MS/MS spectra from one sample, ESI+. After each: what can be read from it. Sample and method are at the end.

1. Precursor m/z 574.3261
[57.0708, 51](C4H9+) [67.0551, 24](C5H7+) [71.0864, 48](C5H11+) [81.0706, 24](C6H9+) [85.1016, 17](C6H13+) [95.0861, 38](C7H11+) [109.1016, 18](C8H13+) [239.2372, 34](C16H31O+) [256.2644, 38](C16H34NO+) [313.2739, 100](C19H37O3+)
Assignment: Composition C25H52NO11S+; not identified further. CE 27.5.

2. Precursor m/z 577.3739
[67.0551, 52](C5H7+) [79.0550, 47](C6H7+) [81.0706, 100](C6H9+) [91.0548, 47](C7H7+) [105.0704, 60](C8H9+) [119.0859, 41](C9H11+) [147.1170, 61](C11H15+) [267.1594, 47](C15H23O4+) [275.2008, 73](C18H27O2+) [285.1696, 38](C15H25O5+)
Assignment: Composition C33H53O8+; not identified further. CE 27.5.

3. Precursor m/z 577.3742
[67.0551, 87](C5H7+) [79.0549, 87](C6H7+) [81.0706, 82](C6H9+) [91.0548, 100](C7H7+) [93.0705, 98](C7H9+) [105.0705, 72](C8H9+) [119.0858, 82](C9H11+) [145.1016, 56](C11H13+) [147.1171, 55](C11H15+) [259.2059, 76](C18H27O+)
Assignment: Composition C33H53O8+; not identified further. CE 27.5.

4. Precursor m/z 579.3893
[67.0551, 95](C5H7+) [79.0549, 70](C6H7+) [81.0706, 100](C6H9+) [91.0547, 37](C7H7+) [93.0705, 66](C7H9+) [95.0861, 75](C7H11+) [107.0861, 43](C8H11+) [109.1017, 42](C8H13+) [121.1013, 51](C9H13+) [163.1119, 36](C11H15O+)
Assignment: Composition C33H55O8+; not identified further. CE 27.5.

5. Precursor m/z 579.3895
[67.0551, 100](C5H7+) [79.0550, 65](C6H7+) [81.0706, 98](C6H9+) [91.0548, 45](C7H7+) [93.0705, 73](C7H9+) [95.0861, 61](C7H11+) [121.1016, 46](C9H13+) [261.2218, 39](C18H29O+) [283.1542, 46](C15H23O5+) [335.2574, 39]
Assignment: Composition C33H55O8+; not identified further. CE 27.5.

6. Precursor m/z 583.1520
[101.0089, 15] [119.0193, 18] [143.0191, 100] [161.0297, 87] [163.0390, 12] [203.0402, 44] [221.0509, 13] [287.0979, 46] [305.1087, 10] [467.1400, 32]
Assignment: No annotation. CE 27.5.

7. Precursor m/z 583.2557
[230.1181, 4](C14H16NO2+) [251.1185, 4](C16H15N2O+) [280.1444, 8](C17H18N3O+) [304.1176, 13](C16H18NO5+) [319.1288, 4](C16H19N2O5+) [356.1761, 5](C23H22N3O+) [374.1496, 4](C22H20N3O3+) [402.1813, 9](C24H24N3O3+) [568.2322, 4](C32H32N4O6+•) [583.2554, 100](precursor)
Assignment: Ion C33H35N4O6+, likely [M+H]+ of C33H34N4O6; structure open. Likely class: Tetrapyrroles and derivatives. CE 27.5.
Structure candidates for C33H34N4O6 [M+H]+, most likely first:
- C=CC1=C(C)C(=O)NC1=CC1=NC2=Cc3c(C)c(CCC(=O)O)c(C=C4NC(=O)C(C)=C4CCC(=O)O)n3CCC2=C1C 0.12
- C=CC1=C(C)C(C=c2[nH]c(=Cc3[nH]c(C=C4NC(=O)C(C)=C4CCC(=O)O)c(CCC(=O)O)c3C)c(C)c2C=C)=NC1=O 0.05
- something else 0.83

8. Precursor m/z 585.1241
[123.0443, 91](C7H7O2+) [147.0442, 28](C9H7O2+) [201.0549, 22](C12H9O3+) [203.0340, 26](C11H7O4+) [271.0602, 47](C15H11O5+) [281.0446, 17](C16H9O5+) [299.0551, 100](C16H11O6+) [311.0551, 31](C17H11O6+) [423.1071, 17](C23H19O8+) [433.0809, 20]
Assignment: Precursor ion composition C28H25O14+; no structure assigned. CE 27.5.

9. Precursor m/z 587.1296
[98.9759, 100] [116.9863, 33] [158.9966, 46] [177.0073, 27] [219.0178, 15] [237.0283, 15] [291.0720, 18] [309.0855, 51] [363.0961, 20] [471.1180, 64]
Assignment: Unknown. CE 27.5.

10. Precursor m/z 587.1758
[283.0603, 100](C16H11O5+) [315.1339, 19] [339.1229, 29](C20H19O5+)
Assignment: Ion C29H31O13+, likely [M+H]+ of C29H30O13; structure open. CE 27.5.

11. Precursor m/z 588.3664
[60.0817, 7](C3H10N+) [86.0971, 29](C5H12N+) [98.9848, 3] [104.1076, 4](C5H14NO+) [125.0001, 21](C2H6O4P+) [184.0736, 100](C5H15NO4P+)
Assignment: Lipid PC 22:3 (C30H54NO8P, [M+H]+); chains and positions are not fixed. CE 27.5.

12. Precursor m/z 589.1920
[85.0292, 15](C4H5O2+) [127.0393, 12](C6H7O3+) [137.0599, 100](C8H9O2+) [161.0601, 16](C10H9O2+) [175.0756, 28](C11H11O2+) [219.0806, 12](C16H11O+) [251.1069, 12](C17H15O2+) [291.1019, 13](C19H15O3+) [311.1278, 30](C19H19O4+) [323.1284, 23](C20H19O4+)
Assignment: Composition C29H33O13+; not identified further. CE 27.5.

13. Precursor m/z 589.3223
[67.0551, 31](C5H7+) [69.0707, 35](C5H9+) [81.0706, 100](C6H9+) [93.0704, 47](C7H9+) [95.0861, 85](C7H11+) [107.0860, 47](C8H11+) [109.1016, 33](C8H13+) [123.1171, 49](C9H15+) [149.1327, 41](C11H17+) [305.2474, 34](C20H33O2+)
Assignment: Ion C29H49O12+, likely [M+H]+ of C29H48O12; structure open. CE 27.5.

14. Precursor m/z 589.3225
[67.0551, 29](C5H7+) [69.0707, 36](C5H9+) [81.0706, 100](C6H9+) [93.0705, 46](C7H9+) [95.0861, 81](C7H11+) [107.0860, 47](C8H11+) [109.1016, 33](C8H13+) [123.1171, 41](C9H15+) [149.1326, 44](C11H17+) [305.2475, 34](C20H33O2+)
Assignment: Ion C29H49O12+, likely [M+H]+ of C29H48O12; structure open. CE 27.5.

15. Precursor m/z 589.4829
[57.0708, 44](C4H9+) [67.0551, 44](C5H7+) [81.0706, 50](C6H9+) [91.0548, 49](C7H7+) [105.0703, 52](C8H9+) [119.0858, 45](C9H11+) [147.1169, 42](C11H15+) [259.2058, 94](C18H27O+) [313.2737, 100](C19H37O3+) [333.2424, 51](C21H33O3+)
Assignment: Ion C37H65O5+, likely [M+H]+ of C37H64O5; structure open. Likely class: Glycerolipids. CE 27.5.

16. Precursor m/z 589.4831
[55.0552, 38](C4H7+) [67.0551, 86](C5H7+) [69.0708, 48](C5H9+) [79.0550, 43](C6H7+) [81.0706, 95](C6H9+) [93.0705, 56](C7H9+) [95.0861, 79](C7H11+) [109.1016, 38](C8H13+) [261.2216, 42](C18H29O+) [589.4840, 100](precursor)
Assignment: Ion formula probably C37H65O5+. CE 27.5.

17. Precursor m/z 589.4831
[57.0708, 44](C4H9+) [81.0706, 46](C6H9+) [91.0548, 42](C7H7+) [93.0705, 39](C7H9+) [95.0861, 42](C7H11+) [105.0704, 44](C8H9+) [119.0859, 43](C9H11+) [259.2059, 88](C18H27O+) [313.2738, 100](C19H37O3+) [333.2423, 46](C21H33O3+)
Assignment: Ion C37H65O5+, likely [M+H]+ of C37H64O5; structure open. Likely class: Glycerolipids. CE 27.5.

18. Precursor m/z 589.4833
[67.0551, 90](C5H7+) [69.0707, 39](C5H9+) [79.0550, 46](C6H7+) [81.0707, 100](C6H9+) [93.0705, 53](C7H9+) [95.0862, 71](C7H11+) [109.1016, 36](C8H13+) [261.2216, 38](C18H29O+) [311.2587, 39](C19H35O3+) [589.4841, 80](precursor)
Assignment: Ion formula probably C37H65O5+. CE 27.5.

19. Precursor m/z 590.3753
[69.0707, 98](C5H9+) [81.0706, 13](C6H9+) [85.0291, 17](C4H5O2+) [89.0604, 100](C4H9O2+) [111.1172, 33](C8H15+) [133.0861, 54](C6H13O3+) [177.1123, 22](C8H17O4+) [283.1754, 33](C12H27O7+) [393.2850, 98](C20H41O7+) [411.2960, 11](C20H43O8+)
Assignment: Ion C26H56NO13+, likely [M+NH4]+ of C26H52O13; structure open. CE 27.5.

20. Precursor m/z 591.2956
[147.0442, 33](C9H7O2+) [171.0442, 57](C11H7O2+) [184.0522, 23](C12H8O2+•) [197.0599, 35](C13H9O2+) [223.0756, 42](C15H11O2+) [224.0833, 26](C15H12O2+•) [235.0756, 38](C16H11O2+) [249.0912, 25](C17H13O2+) [264.1147, 23](C18H16O2+•) [591.2957, 100](precursor)
Assignment: Ion formula probably C35H43O8+. CE 27.5.

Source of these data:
Organism listed for the study: Ficus carica
Acquired on: Q Exactive
Data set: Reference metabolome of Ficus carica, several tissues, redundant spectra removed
